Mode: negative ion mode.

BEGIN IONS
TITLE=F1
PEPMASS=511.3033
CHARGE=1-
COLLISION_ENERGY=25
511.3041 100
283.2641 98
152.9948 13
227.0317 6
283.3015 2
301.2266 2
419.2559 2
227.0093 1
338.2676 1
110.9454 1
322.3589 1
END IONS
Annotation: Level 3: LPG 18:0 | C24H49O9P | [M-H]-. Elutes at 2.2 min.
Peak formulas, by exact mass: 152.9948 C3H6O5P- | 227.0317 C6H12O7P- | 283.2641 C18H35O2- | 511.3041 precursor

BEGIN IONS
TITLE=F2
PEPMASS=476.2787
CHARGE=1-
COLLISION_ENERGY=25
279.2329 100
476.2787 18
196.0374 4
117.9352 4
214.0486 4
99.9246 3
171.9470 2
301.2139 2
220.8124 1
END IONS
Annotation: Fragments are those of a lysophosphatidylethanolamine. Mass fits LPE 18:2, C23H44NO7P, as [M-H]-. Double-bond position and branching are not determined. Elutes at 2.3 min.
Peak formulas, by exact mass: 196.0374 C5H11NO5P- | 279.2329 C18H31O2- | 476.2787 precursor

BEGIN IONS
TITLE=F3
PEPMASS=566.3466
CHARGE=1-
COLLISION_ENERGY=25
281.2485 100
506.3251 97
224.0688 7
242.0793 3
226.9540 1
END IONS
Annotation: Lipid: LPC 18:1 (C26H52NO7P, [M+HCOO]-). Elutes at 2.3 min.
Peak formulas, by exact mass: 224.0688 C7H15NO5P- | 281.2485 C18H33O2- | 506.3251 C25H49NO7P- (loss of C2H4O2)

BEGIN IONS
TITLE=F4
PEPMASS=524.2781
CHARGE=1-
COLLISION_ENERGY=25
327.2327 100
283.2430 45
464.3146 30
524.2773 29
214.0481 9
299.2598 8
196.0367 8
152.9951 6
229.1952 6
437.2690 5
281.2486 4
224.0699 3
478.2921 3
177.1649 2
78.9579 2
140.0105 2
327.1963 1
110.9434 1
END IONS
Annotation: Level 3: LPE 22:6 | C27H44NO7P | [M-H]-. Elutes at 2.3 min.
Peak formulas, by exact mass: 152.9951 C3H6O5P- | 214.0481 C5H13NO6P- | 229.1952 C17H25- | 281.2486 C18H33O2- | 283.2430 C21H31- | 299.2598 C18H35O3- | 327.2327 C22H31O2- | 524.2773 precursor

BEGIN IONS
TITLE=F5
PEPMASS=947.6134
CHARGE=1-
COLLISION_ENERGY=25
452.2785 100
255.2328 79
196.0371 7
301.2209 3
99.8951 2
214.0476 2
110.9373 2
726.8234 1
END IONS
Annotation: Not annotated. Elutes at 2.3 min.

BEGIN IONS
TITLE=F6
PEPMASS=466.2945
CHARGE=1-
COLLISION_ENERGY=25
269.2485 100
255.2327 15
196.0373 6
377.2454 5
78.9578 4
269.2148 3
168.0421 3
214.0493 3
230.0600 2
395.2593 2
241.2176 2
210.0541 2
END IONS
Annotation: LPE 17:0, C22H46NO7P, [M-H]-; lysophosphatidylethanolamine by its class-specific fragments. Branching and the place of the chain on the backbone are not determined. Elutes at 2.3 min.
Peak formulas, by exact mass: 196.0373 C5H11NO5P- | 255.2327 C16H31O2- | 269.2485 C17H33O2- | 377.2454 C19H38O5P- (loss of C3H7NO2)

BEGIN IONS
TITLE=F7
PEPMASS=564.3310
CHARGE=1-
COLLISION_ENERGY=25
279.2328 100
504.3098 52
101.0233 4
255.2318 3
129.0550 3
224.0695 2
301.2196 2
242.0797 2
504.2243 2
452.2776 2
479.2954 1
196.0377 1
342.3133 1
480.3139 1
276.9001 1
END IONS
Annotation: Lipid: LPC 18:2 (C26H50NO7P, [M+HCOO]-). Elutes at 2.3 min.
Peak formulas, by exact mass: 279.2328 C18H31O2- | 504.3098 C25H47NO7P- (loss of C2H4O2)

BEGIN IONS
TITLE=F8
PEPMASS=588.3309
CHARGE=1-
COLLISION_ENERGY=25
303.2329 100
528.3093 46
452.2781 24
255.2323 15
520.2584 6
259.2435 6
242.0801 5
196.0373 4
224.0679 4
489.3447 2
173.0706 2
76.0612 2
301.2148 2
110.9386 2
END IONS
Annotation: [M+HCOO]- of LPC 20:4, C28H50NO7P (rule-based lipid annotation). Elutes at 2.3 min.
Peak formulas, by exact mass: 196.0373 C5H11NO5P- | 242.0801 C7H17NO6P- | 255.2323 C16H31O2- | 259.2435 C19H31- | 303.2329 C20H31O2- | 452.2781 C21H43NO7P- | 528.3093 C27H47NO7P- (loss of C2H4O2)

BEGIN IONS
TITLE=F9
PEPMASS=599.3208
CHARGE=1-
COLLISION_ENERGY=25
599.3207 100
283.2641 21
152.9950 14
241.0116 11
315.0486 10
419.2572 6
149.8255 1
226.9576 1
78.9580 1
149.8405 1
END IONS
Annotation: LPI 18:0, C27H53O12P, [M-H]- (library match). Branching and the place of the chain on the backbone are not determined. Belongs to lysophosphatidylinositol. Elutes at 2.3 min.
Peak formulas, by exact mass: 152.9950 C3H6O5P- | 241.0116 C6H10O8P- | 283.2641 C18H35O2- | 315.0486 C9H16O10P- | 599.3207 precursor

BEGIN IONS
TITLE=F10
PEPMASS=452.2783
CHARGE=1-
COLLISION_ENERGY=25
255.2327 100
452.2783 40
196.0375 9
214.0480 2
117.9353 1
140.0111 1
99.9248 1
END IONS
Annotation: Level 3: LPE 16:0 | C21H44NO7P | [M-H]-. Co-elutes with F5, which gives this ion as a fragment: possibly formed in the source. Elutes at 2.3 min.
Peak formulas, by exact mass: 196.0375 C5H11NO5P- | 255.2327 C16H31O2- | 452.2783 precursor

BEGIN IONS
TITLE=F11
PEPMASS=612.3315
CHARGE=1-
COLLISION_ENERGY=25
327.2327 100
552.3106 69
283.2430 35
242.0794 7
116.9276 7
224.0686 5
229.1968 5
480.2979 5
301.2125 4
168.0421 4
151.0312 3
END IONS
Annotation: Level 3: LPC 22:6 | C30H50NO7P | [M+HCOO]-. The chain is known only by its carbons and double bonds. Elutes at 2.3 min.
Peak formulas, by exact mass: 224.0686 C7H15NO5P- | 229.1968 C17H25- | 242.0794 C7H17NO6P- | 283.2430 C21H31- | 327.2327 C22H31O2- | 552.3106 C29H47NO7P- (loss of C2H4O2)

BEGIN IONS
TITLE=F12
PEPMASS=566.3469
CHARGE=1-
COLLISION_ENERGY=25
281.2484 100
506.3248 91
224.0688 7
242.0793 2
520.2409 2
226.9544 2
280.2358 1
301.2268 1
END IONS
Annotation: LPC 18:1, C26H52NO7P, [M+HCOO]-; lysophosphatidylcholine by its class-specific fragments. The chain is known only by its carbons and double bonds. Elutes at 2.4 min.
Peak formulas, by exact mass: 224.0688 C7H15NO5P- | 281.2484 C18H33O2- | 506.3248 C25H49NO7P- (loss of C2H4O2)

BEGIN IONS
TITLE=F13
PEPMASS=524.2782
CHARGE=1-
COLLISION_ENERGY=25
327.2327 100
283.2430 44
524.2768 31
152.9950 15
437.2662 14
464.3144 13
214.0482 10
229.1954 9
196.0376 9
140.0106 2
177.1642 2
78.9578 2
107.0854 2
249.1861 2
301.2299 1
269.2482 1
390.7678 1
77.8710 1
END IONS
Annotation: Fragments are those of a lysophosphatidylethanolamine. Mass fits LPE 22:6, C27H44NO7P, as [M-H]-. Elutes at 2.4 min.
Peak formulas, by exact mass: 152.9950 C3H6O5P- | 196.0376 C5H11NO5P- | 214.0482 C5H13NO6P- | 229.1954 C17H25- | 283.2430 C21H31- | 327.2327 C22H31O2- | 524.2768 precursor

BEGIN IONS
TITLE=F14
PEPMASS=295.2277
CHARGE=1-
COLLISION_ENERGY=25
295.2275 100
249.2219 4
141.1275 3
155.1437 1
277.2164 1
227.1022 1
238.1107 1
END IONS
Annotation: The ion is C18H31O3-. Likely class: Fatty Acyls. Confidence 0.99. Elutes at 2.4 min.
Peak formulas, by exact mass: 141.1275 C9H17O- | 155.1437 C10H19O- | 249.2219 C17H29O- (loss of CH2O2) | 277.2164 C18H29O2- (loss of H2O) | 295.2275 precursor

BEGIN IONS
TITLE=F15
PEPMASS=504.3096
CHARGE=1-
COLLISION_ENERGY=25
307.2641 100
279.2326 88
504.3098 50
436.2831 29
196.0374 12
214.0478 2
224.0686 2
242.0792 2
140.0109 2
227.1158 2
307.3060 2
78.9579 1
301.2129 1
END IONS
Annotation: LPE 20:2, C25H48NO7P, [M-H]-; lysophosphatidylethanolamine by its class-specific fragments. The chain is known only by its carbons and double bonds. Elutes at 2.4 min.
Peak formulas, by exact mass: 196.0374 C5H11NO5P- | 279.2326 C18H31O2- | 307.2641 C20H35O2- | 436.2831 C21H43NO6P- (loss of C4H4O) | 504.3098 precursor

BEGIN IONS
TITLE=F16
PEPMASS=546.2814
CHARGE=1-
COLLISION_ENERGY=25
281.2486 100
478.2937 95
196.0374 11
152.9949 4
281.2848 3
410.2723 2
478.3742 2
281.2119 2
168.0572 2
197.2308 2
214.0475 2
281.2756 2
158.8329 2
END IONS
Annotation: The ion is C24H46NNaO9P-. Likely class: Glycerophospholipids. Another ion of the same compound would help confirm this. Confidence 0.97. Elutes at 2.4 min.
Peak formulas, by exact mass: 281.2486 C18H33O2- | 478.2937 C23H45NO7P- (loss of CHNaO2)

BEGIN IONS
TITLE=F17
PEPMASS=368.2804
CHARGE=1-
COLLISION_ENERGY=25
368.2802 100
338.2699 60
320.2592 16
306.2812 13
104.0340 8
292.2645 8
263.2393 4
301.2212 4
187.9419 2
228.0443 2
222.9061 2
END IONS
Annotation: C21H38NO4-; most likely C21H39NO4 as [M-H]-. No structure assigned. Likely class: Carboxylic acids and derivatives. Confidence 0.98. Elutes at 2.4 min.
Peak formulas, by exact mass: 292.2645 C19H34NO- (loss of C2H4O3) | 320.2592 C20H34NO2- (loss of CH4O2) | 338.2699 C20H36NO3- (loss of CH2O) | 368.2802 precursor

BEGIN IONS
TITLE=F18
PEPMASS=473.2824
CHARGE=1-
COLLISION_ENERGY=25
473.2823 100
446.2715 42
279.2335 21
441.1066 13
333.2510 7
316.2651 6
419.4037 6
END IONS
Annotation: Unknown. Elutes at 2.4 min.

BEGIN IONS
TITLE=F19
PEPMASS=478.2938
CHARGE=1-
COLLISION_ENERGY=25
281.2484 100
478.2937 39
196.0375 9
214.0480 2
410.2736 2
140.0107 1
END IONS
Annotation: Fragments are those of a lysophosphatidylethanolamine. Mass fits LPE 18:1, C23H46NO7P, as [M-H]-. The chain is known only by its carbons and double bonds. Co-elutes with F16, which gives this ion as a fragment: possibly formed in the source. Elutes at 2.4 min.
Peak formulas, by exact mass: 196.0375 C5H11NO5P- | 281.2484 C18H33O2- | 478.2937 precursor

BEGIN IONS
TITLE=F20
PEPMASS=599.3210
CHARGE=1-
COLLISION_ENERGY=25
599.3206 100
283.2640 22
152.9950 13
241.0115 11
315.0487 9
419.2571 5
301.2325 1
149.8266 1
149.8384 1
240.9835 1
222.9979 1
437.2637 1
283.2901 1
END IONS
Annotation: Level 3: LPI 18:0 | C27H53O12P | [M-H]-. Branching and the place of the chain on the backbone are not determined. Elutes at 2.4 min.
Peak formulas, by exact mass: 152.9950 C3H6O5P- | 241.0115 C6H10O8P- | 283.2640 C18H35O2- | 315.0487 C9H16O10P- | 419.2571 C21H40O6P- | 599.3206 precursor

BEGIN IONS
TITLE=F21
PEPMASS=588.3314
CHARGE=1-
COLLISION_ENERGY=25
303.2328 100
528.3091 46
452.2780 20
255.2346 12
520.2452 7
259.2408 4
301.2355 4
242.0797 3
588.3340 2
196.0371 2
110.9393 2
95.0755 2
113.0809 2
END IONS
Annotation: lysophosphatidylcholine; LPC 20:4; C28H50NO7P; [M+HCOO]-. Elutes at 2.4 min.
Peak formulas, by exact mass: 303.2328 C20H31O2- | 452.2780 C21H43NO7P- | 528.3091 C27H47NO7P- (loss of C2H4O2) | 588.3340 precursor

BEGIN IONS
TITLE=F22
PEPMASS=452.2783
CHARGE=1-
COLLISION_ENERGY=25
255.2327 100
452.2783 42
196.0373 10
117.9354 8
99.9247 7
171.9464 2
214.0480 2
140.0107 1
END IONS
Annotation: [M-H]- of LPE 16:0, C21H44NO7P (rule-based lipid annotation). Co-elutes with F21, which gives this ion as a fragment: possibly formed in the source. Elutes at 2.4 min.
Peak formulas, by exact mass: 196.0373 C5H11NO5P- | 255.2327 C16H31O2- | 452.2783 precursor

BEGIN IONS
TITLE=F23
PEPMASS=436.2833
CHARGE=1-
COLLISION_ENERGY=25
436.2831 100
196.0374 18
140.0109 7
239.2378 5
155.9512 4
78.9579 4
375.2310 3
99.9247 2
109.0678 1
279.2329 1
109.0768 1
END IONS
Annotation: The ion is C21H43NO6P-. Likely class: Glycerophospholipids. Confidence 1.00. Elutes at 2.4 min.
Peak formulas, by exact mass: 140.0109 C2H7NO4P- | 196.0374 C5H11NO5P- | 239.2378 C16H31O- | 279.2329 C18H31O2- | 375.2310 C19H36O5P- (loss of C2H7NO) | 436.2831 precursor

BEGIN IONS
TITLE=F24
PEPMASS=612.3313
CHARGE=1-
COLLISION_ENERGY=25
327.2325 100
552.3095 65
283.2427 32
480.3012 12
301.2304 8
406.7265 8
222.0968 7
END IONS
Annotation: LPC 22:6, C30H50NO7P, [M+HCOO]-; lysophosphatidylcholine by its class-specific fragments. Elutes at 2.4 min.
Peak formulas, by exact mass: 283.2427 C21H31- | 327.2325 C22H31O2- | 480.3012 C27H45O5P-• | 552.3095 C29H47NO7P- (loss of C2H4O2)

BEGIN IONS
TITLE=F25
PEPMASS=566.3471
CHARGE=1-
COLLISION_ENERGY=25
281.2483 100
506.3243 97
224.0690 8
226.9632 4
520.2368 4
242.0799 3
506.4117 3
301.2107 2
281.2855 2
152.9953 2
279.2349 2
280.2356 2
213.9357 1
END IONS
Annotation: [M+HCOO]- of LPC 18:1, C26H52NO7P (rule-based lipid annotation). The chain is known only by its carbons and double bonds. Elutes at 2.5 min.
Peak formulas, by exact mass: 224.0690 C7H15NO5P- | 281.2483 C18H33O2- | 506.3243 C25H49NO7P- (loss of C2H4O2)

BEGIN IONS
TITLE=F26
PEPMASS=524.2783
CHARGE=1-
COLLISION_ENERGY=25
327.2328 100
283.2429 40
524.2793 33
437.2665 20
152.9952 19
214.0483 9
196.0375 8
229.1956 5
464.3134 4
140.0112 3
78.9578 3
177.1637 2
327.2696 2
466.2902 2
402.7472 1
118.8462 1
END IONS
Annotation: Lipid: LPE 22:6 (C27H44NO7P, [M-H]-). Elutes at 2.5 min.
Peak formulas, by exact mass: 152.9952 C3H6O5P- | 196.0375 C5H11NO5P- | 214.0483 C5H13NO6P- | 229.1956 C17H25- | 283.2429 C21H31- | 327.2328 C22H31O2- | 524.2793 precursor

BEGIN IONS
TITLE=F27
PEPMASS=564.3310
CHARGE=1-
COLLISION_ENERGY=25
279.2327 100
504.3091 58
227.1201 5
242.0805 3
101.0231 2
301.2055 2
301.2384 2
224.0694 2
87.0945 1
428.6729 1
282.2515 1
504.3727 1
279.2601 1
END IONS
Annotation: LPC 18:2, C26H50NO7P, [M+HCOO]-; lysophosphatidylcholine by its class-specific fragments. The chain is known only by its carbons and double bonds. Elutes at 2.5 min.
Peak formulas, by exact mass: 279.2327 C18H31O2- | 504.3091 C25H47NO7P- (loss of C2H4O2)

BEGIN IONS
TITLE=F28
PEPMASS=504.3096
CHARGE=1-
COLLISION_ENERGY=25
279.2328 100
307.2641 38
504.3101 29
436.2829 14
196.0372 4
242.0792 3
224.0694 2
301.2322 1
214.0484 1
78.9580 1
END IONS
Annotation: [M-H]- of LPE 20:2, C25H48NO7P (rule-based lipid annotation). The chain is known only by its carbons and double bonds. Co-elutes with F27, which gives this ion as a fragment: possibly formed in the source. Elutes at 2.5 min.
Peak formulas, by exact mass: 196.0372 C5H11NO5P- | 279.2328 C18H31O2- | 307.2641 C20H35O2- | 436.2829 C21H43NO6P- (loss of C4H4O) | 504.3101 precursor

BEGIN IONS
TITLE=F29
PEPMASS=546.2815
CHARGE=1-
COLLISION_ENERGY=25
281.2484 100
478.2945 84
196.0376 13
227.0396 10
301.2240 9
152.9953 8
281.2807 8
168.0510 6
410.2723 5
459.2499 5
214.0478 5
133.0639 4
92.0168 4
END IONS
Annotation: The ion is C24H46NNaO9P-. Likely class: Glycerophospholipids. Another ion of the same compound would help confirm this. Confidence 0.93. Elutes at 2.5 min.
Peak formulas, by exact mass: 133.0639 C7H10NaO- | 168.0510 C4H10NO6- | 281.2484 C18H33O2- | 478.2945 C23H45NO7P- (loss of CHNaO2)

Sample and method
Species: Mus musculus
MS platform: Thermo Q Exactive Plus Orbitrap
Treatment: 24 h fasting, no NAC
Method: negative mode, reversed phase C18
Material: liver
Genotype: wild type
Run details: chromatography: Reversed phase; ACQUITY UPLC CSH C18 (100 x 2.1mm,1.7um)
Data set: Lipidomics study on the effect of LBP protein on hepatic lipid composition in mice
